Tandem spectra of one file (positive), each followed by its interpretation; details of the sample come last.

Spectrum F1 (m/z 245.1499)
LARGE (> 10 %): m/z 129.0658 [C5H9N2O2+]	130.0497 [C5H8NO3+]	147.0763 [C5H11N2O3+ (loss of C6H10O)]	227.1389 [C11H19N2O3+ (loss of H2O)]	228.1231 [C11H18NO4+ (loss of NH3)]
SMALL (≤ 10 %): m/z 83.0601	84.0443	101.0711	116.1066	199.1441
Assignment: Likely formula C11H20N2O4 ([M+H]+, ion C11H21N2O4+). Class: Carboxylic acids and derivatives. (p = 0.99). Eluted at 5.4 min.
Structure candidates for C11H20N2O4 [M+H]+, most likely first: isocaproylglutamine, CC(C)CCC(=O)NC(CCC(N)=O)C(=O)O (8%); hexanoylglutamine, CCCCCC(=O)NC(CCC(N)=O)C(=O)O (7%); other (85%)

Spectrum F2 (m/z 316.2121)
LARGE (> 10 %): m/z 127.1116 [C8H15O+]	155.1066 [C9H15O2+]	257.1385 [C13H21O5+ (loss of C3H9N)]
SMALL (≤ 10 %): m/z 99.0804	137.0959	143.1835	157.0491	173.1173 [C9H17O3+]	200.8297	263.0509
Assignment: Composition C16H30NO5+; not identified further. (p = 0.99). Eluted at 5.7 min.

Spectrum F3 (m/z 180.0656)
LARGE (> 10 %): m/z 105.0333 [C7H5O+ benzoyl]	162.0549 [C9H8NO2+ (loss of H2O)]
SMALL (≤ 10 %): m/z 70.9213	88.8617	134.0590	143.0339	152.0815	156.9803
Assignment: C9H9NO3, seen as [M+H]+; assigned to Hippuric acid, O=C(O)CNC(=O)c1ccccc1. Class: Benzene and substituted derivatives. (p = 0.90). Eluted at 1.8 min.
Structure candidates for C9H9NO3 [M+H]+, most likely first: Hippuric acid, O=C(O)CNC(=O)c1ccccc1 (90%); other (10%)

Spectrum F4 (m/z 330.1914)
LARGE (> 10 %): m/z 105.0698 [C8H9+]	123.0804 [C8H11O+]	151.0754 [C9H11O2+]	169.0860 [C9H13O3+]	253.1073 [C13H17O5+ (loss of C3H11NO)]
SMALL (≤ 10 %): m/z 133.0649 [C9H9O+]	144.1019	191.7733	200.8320	271.1180
Assignment: Composition C16H28NO6+; not identified further. Class: Fatty Acyls. (p = 1.00). Eluted at 4.9 min.

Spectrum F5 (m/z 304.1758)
LARGE (> 10 %): m/z 125.0596 [C7H9O2+]	143.0702 [C7H11O3+]	227.0915 [C11H15O5+ (loss of C3H11NO)]	245.1021 [C11H17O6+ (loss of C3H9N)]	286.0379
SMALL (≤ 10 %): m/z 97.0647 [C6H9O+]	143.0328 [C6H7O4+]	200.8321	207.8640	263.0773
Assignment: Composition C14H26NO6+; not identified further. (p = 1.00). Eluted at 4.0 min.

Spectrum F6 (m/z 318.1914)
LARGE (> 10 %): m/z 129.0909 [C7H13O2+]	139.0752 [C8H11O2+]	143.0347	157.0861 [C8H13O3+]	191.7690	200.8295	241.1073 [C12H17O5+ (loss of C3H11NO)]	259.1174 [C12H19O6+ (loss of C3H9N)]	263.0598	307.6853
Assignment: Composition C15H28NO6+; not identified further. (p = 1.00). Eluted at 4.7 min.

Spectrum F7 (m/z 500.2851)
LARGE (> 10 %): m/z 253.1952 [C19H25+]	271.2058 [C19H27O+]	289.2163 [C19H29O2+]	447.2377 [C25H35O7+ (loss of 2 H2O + NH3)]	465.2484 [C25H37O8+ (loss of H2O + NH3)]
SMALL (≤ 10 %): m/z 307.2271 [C19H31O3+]	324.2532	341.3320	429.2271	467.6726
Assignment: Likely formula C25H38O9 ([M+NH4]+, ion C25H42NO9+). Class: Steroids and steroid derivatives. (p = 0.97). Eluted at 7.4 min.
Structure candidates for C25H38O9 [M+NH4]+, most likely first: 11-beta-hydroxyandrosterone-3-glucuronide, CC12CC(O)C3C(CCC4CC(OC5OC(C(=O)O)C(O)C(O)C5O)CCC43C)C1CCC2=O (29%); CC12CC(O)C3C(CCC4CC(OC(=O)C(O)C(O)C(O)C(O)C=O)CCC43C)C1CCC2=O (5%); other (66%)

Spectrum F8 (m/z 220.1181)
LARGE (> 10 %): m/z 90.0548 [C3H8NO2+]	184.0970 [C9H14NO3+ (loss of 2 H2O)]	202.1074 [C9H16NO4+ (loss of H2O)]
SMALL (≤ 10 %): m/z 72.0443 [C3H6NO+]	116.0342 [C4H6NO3+ (*C(=O)NCCC(=O)O)]	166.0863	173.0737	174.1124 [C8H16NO3+ (loss of CH2O2)]	190.9883	200.8323
Assignment: C9H17NO5, seen as [M+H]+; assigned to pantothenic acid, CC(C)(CO)C(O)C(=O)NCCC(=O)O. Class: Organooxygen compounds. (p = 0.90). Eluted at 2.6 min.
Structure candidates for C9H17NO5 [M+H]+, most likely first: pantothenic acid, CC(C)(CO)C(O)C(=O)NCCC(=O)O (90%); other (10%)

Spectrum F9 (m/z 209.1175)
LARGE (> 10 %): m/z 191.1067 [C12H15O2+ (loss of H2O)]
SMALL (≤ 10 %): m/z 70.9214	143.1850	145.1006 [C11H13+ (loss of CH2O2 + H2O)]	149.0959 [C10H13O+ (loss of C2H4O2)]	163.1117 [C11H15O+ (loss of CH2O2)]	173.0950 [C12H13O+ (loss of 2 H2O)]	191.1430	191.9709	200.8276
Assignment: Likely formula C12H16O3 ([M+H]+, ion C12H17O3+). (p = 0.92). Eluted at 6.0 min.

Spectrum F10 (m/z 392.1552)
LARGE (> 10 %): m/z 163.0753 [C10H11O2+]	181.0858 [C10H13O3+]	199.0965 [C10H15O4+]	339.1066 [C16H19O8+ (loss of 2 H2O + NH3)]	341.3553	357.1181 [C16H21O9+ (loss of H2O + NH3)]
SMALL (≤ 10 %): m/z 143.1893	191.9764 [C4H2NO8+]	200.8286	375.1293
Assignment: Likely formula C16H22O10 ([M+NH4]+, ion C16H26NO10+). (p = 0.97). Eluted at 5.8 min.

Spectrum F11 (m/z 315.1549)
LARGE (> 10 %): m/z 143.0374	172.0967 [C8H14NO3+]	191.7723	200.8311	206.1172 [C12H16NO2+]	207.8519	251.1400	263.0628	269.1497 [C13H21N2O4+ (loss of CH2O2)]
SMALL (≤ 10 %): m/z 199.9308
Assignment: Composition C14H23N2O6+; not identified further. Class: Carboxylic acids and derivatives. (p = 0.92). Eluted at 3.6 min.

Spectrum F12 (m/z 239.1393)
LARGE (> 10 %): m/z 134.0963 [C9H12N+]	197.1282 [C10H17N2O2+ (loss of C2H2O)]	221.1284 [C12H17N2O2+ (loss of H2O)]
SMALL (≤ 10 %): m/z 143.1772	191.9610	193.1332 [C11H17N2O+ (loss of CH2O2)]	199.9303	200.8279	203.1192	207.8609
Assignment: Likely formula C12H18N2O3 ([M+H]+, ion C12H19N2O3+). Class: Carboxylic acids and derivatives. (p = 0.91). Eluted at 6.2 min.
Structure candidates for C12H18N2O3 [M+H]+, most likely first: CC(=O)NC(CCCCn1cccc1)C(=O)O (in silico) (18%); other (82%)

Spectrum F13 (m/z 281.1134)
LARGE (> 10 %): m/z 130.0497 [C5H8NO3+]	170.0447 [C7H8NO4+]	235.1076 [C12H15N2O3+ (loss of CH2O2)]	236.0919 [C12H14NO4+ (loss of CH3NO)]	263.1028 [C13H15N2O4+ (loss of H2O)]	264.0867 [C13H14NO5+ (loss of NH3)]
SMALL (≤ 10 %): m/z 84.0442	152.0703	187.0755	246.0759
Assignment: Likely formula C13H16N2O5 ([M+H]+, ion C13H17N2O5+). Class: Carboxylic acids and derivatives. (p = 0.96). Eluted at 5.4 min.
Structure candidates for C13H16N2O5 [M+H]+, most likely first: 5-amino-5-oxo-2-[(2-phenoxyacetyl)amino]pentanoic acid, NC(=O)CCC(NC(=O)COc1ccccc1)C(=O)O (in silico) (22%); other (78%)

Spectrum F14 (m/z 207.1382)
LARGE (> 10 %): m/z 123.0811 [C8H11O+ (loss of C5H8O)]	143.0393	147.0807 [C10H11O+ (loss of C3H8O)]	147.1169 [C11H15+ (loss of C2H4O2)]	149.0958 [C10H13O+ (loss of C3H6O)]	161.1324 [C12H17+ (loss of CH2O2)]	189.0909	189.1274 [C13H17O+ (loss of H2O)]	191.7758	200.8292
Assignment: Composition C13H19O2+; not identified further. (p = 0.98). Eluted at 5.1 min.

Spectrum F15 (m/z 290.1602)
LARGE (> 10 %): m/z 85.0283 [C4H5O2+]	101.0232 [C4H5O3+]	129.0546 [C6H9O3+]	147.0652 [C6H11O4+]	185.0446	231.0865 [C10H15O6+ (loss of C3H9N)]
SMALL (≤ 10 %): m/z 73.0282	144.1019 [C7H14NO2+]
Assignment: Composition C13H24NO6+; not identified further. (p = 1.00). Eluted at 3.8 min.

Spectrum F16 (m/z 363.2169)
LARGE (> 10 %): m/z 163.1117 [C11H15O+]	171.1164 [C13H15+]	267.1743 [C19H23O+ (loss of C2H8O4)]	285.1850 [C19H25O2+ (loss of C2H6O3)]	291.1742 [C21H23O+ (loss of H8O4)]	297.1853 [C20H25O2+ (loss of CH6O3)]	309.1844 [C21H25O2+ (loss of 3 H2O)]	327.1954 [C21H27O3+ (loss of 2 H2O)]	341.3289	345.2062 [C21H29O4+ (loss of H2O)]
Assignment: Likely formula C21H30O5 ([M+H]+, ion C21H31O5+). Class: Steroids and steroid derivatives. (p = 0.95). Eluted at 7.0 min.
Structure candidates for C21H30O5 [M+H]+, most likely first: CC12CCC(=O)C=C1CCC1C2C(=O)CC2(C)C1CCC2(O)C(O)CO (18%); CC12CCC(=O)C=C1CCC1C2C(O)CC23COC(O)(CO)C2CCC13 (8%); CC12CCC(=O)C=C1CCC1C2C(O)CC2(C)C1CCC21OC1(O)CO (6%); CC12CCC(=O)C=C1CCC1C2C(=O)CC2(C)C(C(O)CO)CCC12O (5%); other (63%)

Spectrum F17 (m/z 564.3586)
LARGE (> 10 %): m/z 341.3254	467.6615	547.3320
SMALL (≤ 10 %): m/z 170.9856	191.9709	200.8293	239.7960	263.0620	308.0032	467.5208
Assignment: Not annotated. Eluted at 5.7 min.

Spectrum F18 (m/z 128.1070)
LARGE (> 10 %): m/z 57.0445	86.0963 [C5H12N+ (loss of C2H2O)]
SMALL (≤ 10 %): m/z 51.9585	51.9636	51.9689	53.0011 [C3HO+ (loss of C4H13N)]	70.9215	76.9247	122.9294
Assignment: Likely formula C7H13NO ([M+H]+, ion C7H14NO+). (p = 0.98). Eluted at 5.3 min.
Structure candidates for C7H13NO [M+H]+, most likely first: 1-acetylpiperidine, CC(=O)N1CCCCC1 (39%); other (61%)

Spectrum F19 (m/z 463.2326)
LARGE (> 10 %): m/z 187.1118 [C13H15O+]	189.1273 [C13H17O+]	269.1903 [C19H25O+]	287.2009 [C19H27O2+]	341.3351
SMALL (≤ 10 %): m/z 161.0963 [C11H13O+]	191.9636	199.9214	200.8248	263.0627
Assignment: Composition C25H35O8+; not identified further. (p = 0.99). Eluted at 7.7 min.
Structure candidates for C25H34O8 [M+H]+, most likely first: 6-dehydrotestosterone 17-glucosiduronic acid, CC12CCC(=O)C=C1C=CC1C2CCC2(C)C(OC3OC(C(=O)O)C(O)C(O)C3O)CCC12 (15%); CC12CCC3C(CC=C4C=C(OC5OC(C(=O)O)C(O)C(O)C5O)CCC43C)C1CCC2=O (7%); other (78%)

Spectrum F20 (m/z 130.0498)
LARGE (> 10 %): m/z 84.0442 [C4H6NO+ (loss of CH2O2)]
SMALL (≤ 10 %): m/z 51.9082	70.9214	84.0802	88.0392	98.9386	102.0547
Assignment: Composition C5H8NO3+; not identified further. Class: Carboxylic acids and derivatives. (p = 1.00). Eluted at 6.1 min.

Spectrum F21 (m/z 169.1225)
LARGE (> 10 %): m/z 81.0698 [C6H9+ (loss of C4H8O2)]	107.0855 [C8H11+ (loss of C2H6O2)]	123.1167 [C9H15+ (loss of CH2O2)]	133.1009 [C10H13+ (loss of 2 H2O)]	151.0748	151.1118 [C10H15O+ (loss of H2O)]
SMALL (≤ 10 %): m/z 70.9212	97.1009 [C7H13+ (loss of C3H4O2)]	109.1013 [C8H13+ (loss of C2H4O2)]	143.1881
Assignment: Composition C10H17O2+; not identified further. (p = 1.00). Eluted at 6.0 min.

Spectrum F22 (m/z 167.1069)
LARGE (> 10 %): m/z 107.0853 [C8H11+ (loss of C2H4O2)]	121.1011 [C9H13+ (loss of CH2O2)]	143.0424	149.0232	149.0594	149.0961 [C10H13O+ (loss of H2O)]
Assignment: Likely formula C10H14O2 ([M+H]+, ion C10H15O2+). (p = 0.96). Eluted at 5.1 min.

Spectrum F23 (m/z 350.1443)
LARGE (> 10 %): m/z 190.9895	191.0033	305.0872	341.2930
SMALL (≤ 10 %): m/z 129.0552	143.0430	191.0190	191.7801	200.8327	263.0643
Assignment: Not annotated. Eluted at 3.1 min.

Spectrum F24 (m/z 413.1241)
LARGE (> 10 %): m/z 136.0618 [C5H6N5+]	200.0378 [C8H10NO3S+]	218.0483	224.0378 [C10H10NO3S+]	242.0483 [C10H12NO4S+]	260.0590	278.0695
SMALL (≤ 10 %): m/z 130.0498 [C5H8NO3+]	158.0271 [C6H8NO2S+]	341.3010
Assignment: Likely formula C15H20N6O6S ([M+H]+, ion C15H21N6O6S+). Class: 5'-deoxyribonucleosides. (p = 0.98). Eluted at 1.8 min.
Structure candidates for C15H20N6O6S [M+H]+, most likely first: CC(=O)NC(CSCC1OC(n2cnc3c(N)ncnc32)C(O)C1O)C(=O)O (in silico) (19%); other (81%)

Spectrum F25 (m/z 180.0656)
LARGE (> 10 %): m/z 105.0333 [C7H5O+ benzoyl]	162.0548 [C9H8NO2+ (loss of H2O)]
SMALL (≤ 10 %): m/z 51.9495	51.9659	58.9391	70.9217	76.9237	143.0392	170.0708
Assignment: C9H9NO3, seen as [M+H]+; assigned to Hippuric acid, O=C(O)CNC(=O)c1ccccc1. Class: Benzene and substituted derivatives. (p = 0.91). Eluted at 2.6 min.
Structure candidates for C9H9NO3 [M+H]+, most likely first: Hippuric acid, O=C(O)CNC(=O)c1ccccc1 (91%); other (9%)

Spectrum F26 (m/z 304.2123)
LARGE (> 10 %): m/z 85.0283 [C4H5O2+]	125.0961 [C8H13O+]	143.1068 [C8H15O2+]	145.0497 [C6H9O4+]	227.1281 [C12H19O4+ (loss of C3H11NO)]	245.1387 [C12H21O5+ (loss of C3H9N)]
SMALL (≤ 10 %): m/z 97.1012 [C7H13+]	103.0389 [C4H7O3+]	144.1020 [C7H14NO2+]	204.1236
Assignment: Composition C15H30NO5+; not identified further. (p = 0.98). Eluted at 5.8 min.

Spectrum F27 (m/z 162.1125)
LARGE (> 10 %): m/z 60.0806 [C3H10N+]	85.0282 [C4H5O2+ (loss of C3H11NO)]	102.0912 [C5H12NO+ (loss of C2H4O2)]	103.0389 [C4H7O3+ (loss of C3H9N)]
SMALL (≤ 10 %): m/z 144.0656
Assignment: Composition C7H16NO3+; not identified further. (p = 1.00). Eluted at 1.0 min.

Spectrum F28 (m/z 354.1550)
LARGE (> 10 %): m/z 151.0391 [C8H7O3+]	211.0603 [C10H11O5+]	295.0816 [C14H15O7+ (loss of C3H9N)]
SMALL (≤ 10 %): m/z 144.1019	193.0498	200.8298	253.0712	341.2964
Assignment: Composition C17H24NO7+; not identified further. (p = 1.00). Eluted at 4.4 min.

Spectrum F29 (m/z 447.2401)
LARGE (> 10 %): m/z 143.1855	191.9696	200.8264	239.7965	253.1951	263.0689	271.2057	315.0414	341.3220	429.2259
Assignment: No annotation. Eluted at 7.4 min.

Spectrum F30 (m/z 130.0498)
LARGE (> 10 %): m/z 84.0442 [C4H6NO+ (loss of CH2O2)]
SMALL (≤ 10 %): m/z 51.9627	70.9214	88.0392 [C3H6NO2+ (loss of C2H2O)]
Assignment: Composition C5H8NO3+; not identified further. (p = 1.00). Eluted at 5.3 min.
Structure candidates for C5H7NO3 [M+H]+, most likely first: Pyroglutamic acid, O=C1CCC(C(=O)O)N1 (12%); 4-hydroxy-2,3-dihydro-1H-pyrrole-2-carboxylic acid, O=C(O)C1CC(O)=CN1 (6%); other (82%)

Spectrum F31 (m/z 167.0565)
LARGE (> 10 %): m/z 123.0662 [C5H7N4+ (loss of CO2)]	124.0505 [C5H6N3O+ (loss of HNCO)]	142.0621	149.0458 [C6H5N4O+ (loss of H2O)]	150.0488	167.0564 [C6H7N4O2+ (precursor)]
SMALL (≤ 10 %): m/z 70.9211	139.0867	143.0358	150.0299 [C6H4N3O2+ (loss of NH3)]
Assignment: Likely formula C6H6N4O2 ([M+H]+, ion C6H7N4O2+). Class: Imidazopyrimidines. (p = 0.98). Eluted at 1.8 min.
Structure candidates for C6H6N4O2 [M+H]+, most likely first: 3-Methylxanthine, Cn1c(=O)[nH]c(=O)c2[nH]cnc21 (37%); 7-methylxanthine, Cn1cnc2nc(O)nc(O)c21 (10%); 5-amino-3-methylimidazo[4,5-d][1,3]oxazin-7-one, Cn1cnc2c(=O)oc(N)nc21 (6%); 7-methyl-3,9-dihydropurine-2,8-dione, Cn1c(=O)[nH]c2[nH]c(=O)ncc21 (6%); 9-Methylxanthine, Cn1cnc2c(=O)[nH]c(=O)[nH]c21 (5%); other (36%)

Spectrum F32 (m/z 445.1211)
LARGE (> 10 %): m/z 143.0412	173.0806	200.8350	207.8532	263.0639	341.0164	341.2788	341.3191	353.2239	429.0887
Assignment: No confident match or formula. Eluted at 1.3 min.

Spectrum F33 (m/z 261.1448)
LARGE (> 10 %): m/z 86.0963 [C5H12N+]	132.1019 [C6H14NO2+]	244.1182 [C11H18NO5+ (loss of NH3)]
SMALL (≤ 10 %): m/z 69.0696	130.0495 [C5H8NO3+]	148.0607	198.1125 [C10H16NO3+ (loss of CH5NO2)]	198.1489	243.1341 [C11H19N2O4+ (loss of H2O)]
Assignment: C11H20N2O5, [M+H]+: gamma-Glutamylleucine or an isomer (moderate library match). CC(C)CC(NC(=O)CCC(N)C(=O)O)C(=O)O. (Carboxylic acids and derivatives). Eluted at 3.9 min.

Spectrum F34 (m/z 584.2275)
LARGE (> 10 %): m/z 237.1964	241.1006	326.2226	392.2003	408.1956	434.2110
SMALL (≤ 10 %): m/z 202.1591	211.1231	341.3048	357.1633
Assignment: Not annotated. Eluted at 6.1 min.

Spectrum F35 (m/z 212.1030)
LARGE (> 10 %): m/z 109.0760 [C6H9N2+]	124.0868 [C6H10N3+ (loss of C3H4O3)]	166.0974 [C8H12N3O+ (loss of CH2O2)]	170.0922 [C7H12N3O2+ (loss of C2H2O)]	194.0922 [C9H12N3O2+ (loss of H2O)]
SMALL (≤ 10 %): m/z 143.0467	153.0659 [C7H9N2O2+ (loss of C2H5NO)]	167.0793	168.1132 [C8H14N3O+ (loss of CO2)]	200.8310
Assignment: Likely formula C9H13N3O3 ([M+H]+, ion C9H14N3O3+). Class: Carboxylic acids and derivatives. (p = 1.00). Eluted at 1.0 min.
Structure candidates for C9H13N3O3 [M+H]+, most likely first: N-Acetyl-1-methyl-histidine, CC(=O)NC(Cc1cn(C)cn1)C(=O)O (22%); N-Acetyl-3-methylhistidine, CC(=O)NC(Cc1cncn1C)C(=O)O (15%); other (63%)

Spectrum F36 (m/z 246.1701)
LARGE (> 10 %): m/z 85.0283 [C4H5O2+]	143.0358	187.0965 [C9H15O4+ (loss of C3H9N)]	191.7710	200.8302
SMALL (≤ 10 %): m/z 63.9719	70.9215	78.9298	170.9838	207.8472
Assignment: Composition C12H24NO4+; not identified further. (p = 0.96). Eluted at 4.5 min.

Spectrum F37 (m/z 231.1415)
LARGE (> 10 %): m/z 135.1167 [C10H15+ (loss of C2H8O2S)]	153.1274 [C10H17O+ (loss of C2H6OS)]	171.1380 [C10H19O2+ (loss of C2H4S)]
SMALL (≤ 10 %): m/z 81.0697	93.0696	95.0853	97.0647	107.0854	109.1010	143.0888 [C8H15S+ (loss of C4H8O2)]
Assignment: Composition C12H23O2S+; not identified further. (p = 0.99). Eluted at 7.6 min.

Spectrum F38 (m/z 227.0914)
LARGE (> 10 %): m/z 109.0283 [C6H5O2+]	141.0546 [C7H9O3+ (loss of C4H6O2)]	143.1895	155.0704 [C8H11O3+ (loss of C3H4O2)]	167.0701 [C9H11O3+ (loss of C2H4O2)]	185.0809 [C9H13O4+ (loss of C2H2O)]	195.0660	200.8313	209.1176	209.1543
Assignment: Composition C11H15O5+; not identified further. (p = 0.94). Eluted at 5.9 min.
Structure candidates for C11H14O5 [M+H]+, most likely first: COC1=C2C(=O)C(C)COC2(C)OC(O)=C1 (11%); 4-hydroxy-5-propionyl-1,3-di-o-methylpyrogallol, CCC(=O)c1cc(OC)c(O)c(OC)c1O (4%); other (85%)

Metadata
Acquired on: LTQ Orbitrap
Study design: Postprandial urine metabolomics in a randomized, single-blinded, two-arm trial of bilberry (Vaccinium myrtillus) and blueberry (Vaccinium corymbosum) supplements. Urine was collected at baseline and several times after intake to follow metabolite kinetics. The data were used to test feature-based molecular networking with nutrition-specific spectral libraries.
Sample: run type: pooled QC; method: positive ionization, DDA, LTQ Orbitrap
Project: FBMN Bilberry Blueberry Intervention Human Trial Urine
